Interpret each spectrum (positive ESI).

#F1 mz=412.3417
strong (>30%): 104.0701 [C4H10NO2+] 412.3412 [C24H46NO4+ precursor] 394.3306 [C24H44NO3+ (loss of H2O)]
medium (5-30%): 354.2994 [C21H40NO3+ (loss of C3H6O)] 395.3342 118.0857 [C5H12NO2+]
weak (<5%): 105.0729 95.0853 355.3025 380.3151 382.2952 251.2363 102.0548 81.0699
ID: Composition C24H46NO4+; not identified further. Retention 918 s.

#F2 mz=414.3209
strong (>30%): 104.0701 [C4H10NO2+] 354.2992 [C21H40NO3+ (loss of C2H4O2)] 412.3408 394.3304
medium (5-30%): 118.0859 [C5H12NO2+] 355.3027 395.3340 414.3206 [C23H44NO5+ precursor] 322.2734 [C20H36NO2+ (loss of C3H8O3)]
weak (<5%): 105.0730 95.0853 97.1005 83.0853 372.3108
ID: Composition C23H44NO5+; not identified further. Likely class: Carboxylic acids and derivatives. Retention 915 s.

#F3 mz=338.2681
strong (>30%): 338.2679 [C20H36NO3+ precursor]
medium (5-30%): 140.0700 [C7H10NO2+ (loss of C13H26O)] 166.0854 [C9H12NO2+ (loss of C11H24O)] 128.0699 [C6H10NO2+] 336.2522
weak (<5%): 109.1008 [C8H13+] 95.0853 [C7H11+] 154.0492 [C7H8NO3+ (loss of C13H28)] 81.0697 [C6H9+] 112.0755 [C6H10NO+] 126.0546 [C6H8NO2+] 154.0855 [C8H12NO2+ (loss of C12H24O)] 110.0596 [C6H8NO+] 208.1326 [C12H18NO2+ (loss of C8H18O)]
ID: Composition C20H36NO3+; not identified further. Retention 924 s.

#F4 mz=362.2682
strong (>30%): 362.2682 [C22H36NO3+ precursor] 154.0492 [C7H8NO3+] 128.0700 [C6H10NO2+] 344.2577 [C22H34NO2+ (loss of H2O)]
medium (5-30%): 172.0598 182.0806 [C9H12NO3+ (loss of C13H24)] 140.0702 [C7H10NO2+] 345.2615 194.1171 [C11H16NO2+ (loss of C11H20O)] 126.0546 [C6H8NO2+] 170.0808 [C8H12NO3+ (loss of C14H24)] 217.1944 [C16H25+ (loss of C6H11NO3)] 166.0857 [C9H12NO2+ (loss of C13H24O)] 97.0282 [C5H5O2+]
ID: Composition C22H36NO3+; not identified further. Retention 920 s.

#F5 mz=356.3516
strong (>30%): 356.3516 [C22H46NO2+ precursor] 90.0548 [C3H8NO2+] 104.0699 [C4H10NO2+]
medium (5-30%): 118.0857 [C5H12NO2+] 354.2991 354.2636 154.0490 144.0647 95.0850 [C7H11+] 322.2370 172.0595 336.2544 339.3259 [C22H43O2+ (loss of NH3)] 109.1012 [C8H13+]
ID: Composition C22H46NO2+; not identified further. Retention 919 s.

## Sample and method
Organism or sample type: Melophlus (sponge)
Sample: material: frozen sponge tissue; extract: dichloromethane-methanol (1:1); method: C18 reversed phase, positive ESI, Bruker ImpactII Qq-TOF; setting: Guam
Title: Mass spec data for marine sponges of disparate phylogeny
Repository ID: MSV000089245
